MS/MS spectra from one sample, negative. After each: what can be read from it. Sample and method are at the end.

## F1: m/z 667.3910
peak_list = [(667.390,100.0,"C32H59O14- precursor"),(505.338,34.4,"C26H49O9-"),(343.285,5.1,"C20H39O4-"),(119.035,6.2,"C4H7O4-"),(113.025,12.8,"C5H5O3-"),(101.024,29.7,"C4H5O3-"),(89.024,14.6,"C3H5O3-"),(88.988,19.8,"C2HO4-"),(85.030,16.6,"C4H5O2-"),(83.014,6.0,"C4H3O2-"),(73.029,9.6,"C3H5O2-"),(71.014,33.4,"C3H3O2-"),(61.988,7.5),(59.014,34.7,"C2H3O2-")]
Interpretation: Ion formula C32H59O14-; adduct and structure open. Collision energy 27.5.

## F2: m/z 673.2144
peak_list = [(478.143,12.0),(477.140,100.0,"C23H25O11-"),(341.103,13.7,"C19H17O6-"),(337.093,13.1,"C16H17O8-"),(193.051,14.1,"C10H9O4-"),(175.040,63.7,"C10H7O3-"),(165.056,18.5,"C9H9O3-"),(161.025,16.2,"C9H5O3-"),(160.017,53.6),(150.032,24.6,"C8H6O3-•"),(149.024,9.5,"C8H5O3-"),(134.037,14.7,"C8H6O2-•"),(124.017,18.0,"C6H4O3-•"),(123.009,28.6)]
Interpretation: C33H37O15-; most likely C33H38O15 as [M-H]-. No structure assigned. Likely class: Lignan glycosides. Collision energy 27.5.

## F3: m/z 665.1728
peak_list = [(469.135,20.4,"C21H25O12-"),(205.051,12.6,"C11H9O4-"),(187.040,19.6,"C11H7O3-"),(161.061,30.2,"C10H9O2-"),(135.030,6.9,"C4H7O5-"),(133.066,4.7,"C9H9O-"),(117.071,16.5,"C9H9-"),(115.055,13.8,"C9H7-"),(113.025,5.3,"C5H5O3-"),(88.988,100.0,"C2HO4-"),(71.014,7.5,"C3H3O2-"),(61.988,19.0),(60.993,17.5,"CHO3-"),(59.014,11.1,"C2H3O2-")]
Interpretation: Ion formula C30H33O17-; adduct and structure open. Collision energy 27.5.

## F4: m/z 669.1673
peak_list = [(669.166,17.3,"C29H33O18- precursor"),(399.056,26.5),(332.071,6.2),(331.067,100.0,"C13H15O10-"),(313.056,7.9),(169.014,5.5,"C7H5O5-"),(168.006,50.1,"C7H4O5-•"),(149.996,18.9),(125.024,46.4,"C6H5O3-"),(124.017,12.0,"C6H4O3-•"),(88.988,8.2,"C2HO4-"),(61.988,4.0)]
Interpretation: C29H33O18-; most likely C29H34O18 as [M-H]-. No structure assigned. Collision energy 27.5.

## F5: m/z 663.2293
peak_list = [(339.124,100.0,"C20H19O5-"),(337.093,26.5,"C16H17O8-"),(327.124,99.1,"C19H19O5-"),(324.100,24.9,"C19H16O5-•"),(312.100,26.8,"C18H16O5-•"),(309.077,37.5,"C18H13O5-"),(297.077,22.3,"C17H13O5-"),(175.040,39.5,"C10H7O3-"),(160.017,24.2),(134.037,21.8,"C8H6O2-•"),(125.025,41.1,"C6H5O3-"),(101.025,20.5,"C4H5O3-"),(99.045,66.7,"C5H7O2-"),(57.034,77.2,"C3H5O-")]
Interpretation: The ion is best explained as C32H39O15-. Collision energy 27.5.

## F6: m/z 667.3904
peak_list = [(667.391,100.0,"C32H59O14- precursor"),(505.338,16.2,"C26H49O9-"),(179.056,7.4,"C6H11O6-"),(165.092,7.4,"C10H13O2-"),(119.035,8.3,"C4H7O4-"),(113.025,13.8,"C5H5O3-"),(101.024,24.1,"C4H5O3-"),(89.024,21.8,"C3H5O3-"),(85.029,14.7,"C4H5O2-"),(83.014,4.7,"C4H3O2-"),(73.030,7.5,"C3H5O2-"),(71.014,37.0,"C3H3O2-"),(61.988,15.4),(59.014,42.1,"C2H3O2-")]
Interpretation: Ion formula C32H59O14-; adduct and structure open. Collision energy 27.5.

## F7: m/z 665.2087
peak_list = [(621.220,43.4,"C30H37O14- (CO2 lost)"),(475.162,16.0,"C24H27O10-"),(271.098,100.0,"C16H15O4-"),(256.074,92.1,"C15H12O4-•"),(241.051,51.4,"C14H9O4-"),(213.056,22.4,"C13H9O3-"),(187.040,48.5,"C11H7O3-"),(161.061,17.7,"C10H9O2-"),(115.055,32.6,"C9H7-"),(101.024,26.0,"C4H5O3-"),(89.025,19.3,"C3H5O3-"),(85.029,14.2,"C4H5O2-"),(71.014,26.6,"C3H3O2-"),(59.014,74.0,"C2H3O2-")]
Interpretation: Ion formula C31H37O16-; adduct and structure open. Collision energy 27.5.

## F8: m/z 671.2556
peak_list = [(399.166,90.7,"C19H27O9-"),(339.072,100.0,"C15H15O9-"),(331.176,41.1,"C16H27O7-"),(271.082,49.4,"C12H15O7-"),(161.046,82.4,"C6H9O5-"),(113.025,46.8,"C5H5O3-"),(109.030,59.6,"C6H5O2-"),(108.022,27.2,"C6H4O2-•"),(101.024,53.0,"C4H5O3-"),(88.988,16.3,"C2HO4-"),(85.030,49.6,"C4H5O2-"),(73.030,31.0,"C3H5O2-"),(71.014,92.6,"C3H3O2-"),(59.014,30.8,"C2H3O2-")]
Interpretation: Ion formula C31H43O16-; adduct and structure open. Collision energy 27.5.

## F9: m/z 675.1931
peak_list = [(470.138,4.4),(469.135,37.5,"C21H25O12-"),(206.054,4.5),(205.050,81.3,"C11H9O4-"),(187.040,9.9,"C11H7O3-"),(161.061,100.0,"C10H9O2-"),(143.035,5.2,"C6H7O4-"),(133.066,4.7,"C9H9O-"),(117.071,55.9,"C9H9-"),(113.024,4.8,"C5H5O3-"),(91.055,9.6,"C7H7-"),(85.030,4.3,"C4H5O2-"),(71.014,4.4,"C3H3O2-"),(59.014,9.2,"C2H3O2-")]
Interpretation: Ion formula C32H35O16-; adduct and structure open. Collision energy 27.5.

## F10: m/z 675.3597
peak_list = [(675.359,58.9,"C33H55O14- precursor"),(631.369,57.8),(485.313,35.0,"C26H45O8-"),(205.072,32.2,"C8H13O6-"),(163.061,42.2,"C6H11O5-"),(161.061,31.8,"C10H9O2-"),(143.035,41.4,"C6H7O4-"),(113.025,32.7,"C5H5O3-"),(101.024,55.7,"C4H5O3-"),(89.024,36.1,"C3H5O3-"),(85.030,39.3,"C4H5O2-"),(73.029,28.6,"C3H5O2-"),(71.014,74.4,"C3H3O2-"),(59.014,100.0,"C2H3O2-")]
Interpretation: Ion formula C33H55O14-; adduct and structure open. Collision energy 27.5.

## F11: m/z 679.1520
peak_list = [(636.165,11.2),(635.162,69.2,"C29H31O16- (CO2 lost)"),(285.038,13.9),(284.033,100.0,"C15H8O6-•"),(256.036,7.0),(255.030,73.4),(227.035,40.0,"C13H7O4-"),(179.035,8.1,"C9H7O4-"),(161.025,19.2,"C9H5O3-"),(151.004,4.1),(135.045,9.5,"C8H7O2-"),(133.029,4.5,"C8H5O2-"),(59.014,4.2,"C2H3O2-")]
Interpretation: C30H31O18-; most likely C30H32O18 as [M-H]-. No structure assigned. Likely class: Flavonoids. Collision energy 27.5.
Structure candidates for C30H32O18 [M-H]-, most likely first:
  0.44 Kaempferol 3-(6G-malonylneohesperidoside), CC1OC(OC2C(Oc3c(-c4ccc(O)cc4)oc4cc(O)cc(O)c4c3=O)OC(COC(=O)CC(=O)O)C(O)C2O)C(O)C(O)C1O
  0.56 not listed

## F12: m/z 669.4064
peak_list = [(669.407,100.0,"C32H61O14- precursor"),(507.354,15.6),(345.301,5.9,"C20H41O4-"),(119.035,5.3,"C4H7O4-"),(113.025,14.9,"C5H5O3-"),(101.024,27.5,"C4H5O3-"),(95.014,3.8,"C5H3O2-"),(89.024,18.6,"C3H5O3-"),(85.030,15.7,"C4H5O2-"),(83.014,5.4,"C4H3O2-"),(73.029,8.2,"C3H5O2-"),(71.014,36.9,"C3H3O2-"),(61.988,30.6),(59.014,33.3,"C2H3O2-")]
Interpretation: Ion formula C32H61O14-; adduct and structure open. Collision energy 27.5.

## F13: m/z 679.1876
peak_list = [(517.135,14.8),(341.087,27.7),(179.035,100.0,"C9H7O4-"),(162.028,4.2),(161.024,87.5,"C9H5O3-"),(135.045,50.7,"C8H7O2-"),(133.030,22.6,"C8H5O2-"),(61.988,6.2)]
Interpretation: C31H35O17-; most likely C31H36O17 as [M-H]-. No structure assigned. Likely class: Cinnamic acids and derivatives. Collision energy 27.5.

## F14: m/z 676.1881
peak_list = [(188.035,49.5,"C10H6NO3-"),(145.049,4.9),(144.046,100.0,"C9H6NO-")]
Interpretation: C31H25F3N9O6- fits the precursor and fragments; [M-H]- of C31H26F3N9O6. Structure not assigned. Collision energy 27.5.

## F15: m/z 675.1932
peak_list = [(469.135,35.5,"C21H25O12-"),(205.051,84.5,"C11H9O4-"),(187.040,10.4,"C11H7O3-"),(162.064,6.4),(161.061,100.0,"C10H9O2-"),(143.035,5.0,"C6H7O4-"),(133.066,4.0,"C9H9O-"),(117.071,54.5,"C9H9-"),(113.024,4.8,"C5H5O3-"),(91.055,8.9,"C7H7-"),(85.030,5.1,"C4H5O2-"),(71.014,4.3,"C3H3O2-"),(61.988,7.1),(59.014,9.6,"C2H3O2-")]
Interpretation: Ion formula C32H35O16-; adduct and structure open. Collision energy 27.5.

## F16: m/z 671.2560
peak_list = [(399.166,74.3,"C19H27O9-"),(339.072,76.5),(331.176,33.5,"C16H27O7-"),(271.082,49.2,"C12H15O7-"),(161.045,79.9,"C6H9O5-"),(113.025,41.5,"C5H5O3-"),(109.030,47.2,"C6H5O2-"),(108.022,23.9,"C6H4O2-•"),(101.024,54.6,"C4H5O3-"),(99.009,14.8,"C4H3O3-"),(85.030,47.6,"C4H5O2-"),(73.029,27.3,"C3H5O2-"),(71.014,100.0,"C3H3O2-"),(59.014,34.4,"C2H3O2-")]
Interpretation: Ion formula C31H43O16-; adduct and structure open. Collision energy 27.5.

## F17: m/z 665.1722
peak_list = [(665.172,100.0,"C30H33O17- precursor"),(605.151,21.9,"C28H29O15- (C2H4O2 lost)"),(315.051,66.9),(314.043,82.3,"C16H10O7-•"),(313.035,16.7,"C16H9O7-"),(300.027,33.4),(299.020,79.7),(285.040,20.4),(271.025,50.4),(255.030,15.8),(243.029,42.5),(242.022,12.3),(61.988,37.1),(59.014,15.0,"C2H3O2-")]
Interpretation: Ion formula C30H33O17-; adduct and structure open. Likely class: Flavonoids. Collision energy 27.5.

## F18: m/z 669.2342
peak_list = [(669.233,11.5,"C38H37O11- precursor"),(485.163,14.2,"C29H25O7-"),(177.056,12.2,"C10H9O3-"),(165.056,100.0,"C9H9O3-"),(163.040,90.3,"C9H7O3-"),(162.032,15.8,"C9H6O3-•"),(145.030,27.8,"C9H5O2-"),(121.066,8.4,"C8H9O-"),(121.030,10.1,"C7H5O2-"),(119.050,53.4,"C8H7O-"),(117.035,16.8,"C8H5O-"),(93.035,9.3,"C6H5O-"),(61.988,7.3),(59.014,8.5,"C2H3O2-")]
Interpretation: C38H37O11-; most likely C38H38O11 as [M-H]-. No structure assigned. Collision energy 27.5.
Structure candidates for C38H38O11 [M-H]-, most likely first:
  0.17 COc1cc(C(O)C(COC(=O)C=Cc2ccc(O)cc2)Oc2ccc(C=CCOC(=O)CCc3ccc(O)cc3)cc2OC)ccc1O (in silico)
  0.83 not listed

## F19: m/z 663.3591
peak_list = [(663.359,100.0,"C32H55O14- precursor"),(519.318,6.9,"C26H47O10-"),(501.307,12.0),(357.265,5.6,"C20H37O5-"),(339.254,8.5),(113.025,5.8,"C5H5O3-"),(101.024,7.5,"C4H5O3-"),(89.024,5.8,"C3H5O3-"),(85.029,6.2,"C4H5O2-"),(83.014,3.3,"C4H3O2-"),(73.029,3.6,"C3H5O2-"),(71.014,19.6,"C3H3O2-"),(61.988,8.0),(59.014,13.3,"C2H3O2-")]
Interpretation: Ion formula C32H55O14-; adduct and structure open. Collision energy 27.5.

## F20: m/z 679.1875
peak_list = [(518.138,12.6),(517.135,100.0,"C25H25O12-"),(323.077,47.8,"C15H15O8-"),(193.050,30.1,"C10H9O4-"),(179.035,22.3,"C9H7O4-"),(178.027,16.4,"C9H6O4-•"),(175.040,13.2,"C10H7O3-"),(161.024,71.3,"C9H5O3-"),(160.017,13.5),(149.061,8.2,"C9H9O2-"),(135.045,24.3,"C8H7O2-"),(134.037,23.4,"C8H6O2-•"),(133.030,21.1,"C8H5O2-"),(61.988,6.3)]
Interpretation: C31H35O17-; most likely C31H36O17 as [M-H]-. No structure assigned. Collision energy 27.5.

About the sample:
Organism listed for the study: Arundina graminifolia
Instrument: Q Exactive
Dataset: Reference metabolome of Arundina graminifolia, several tissues, redundant spectra removed
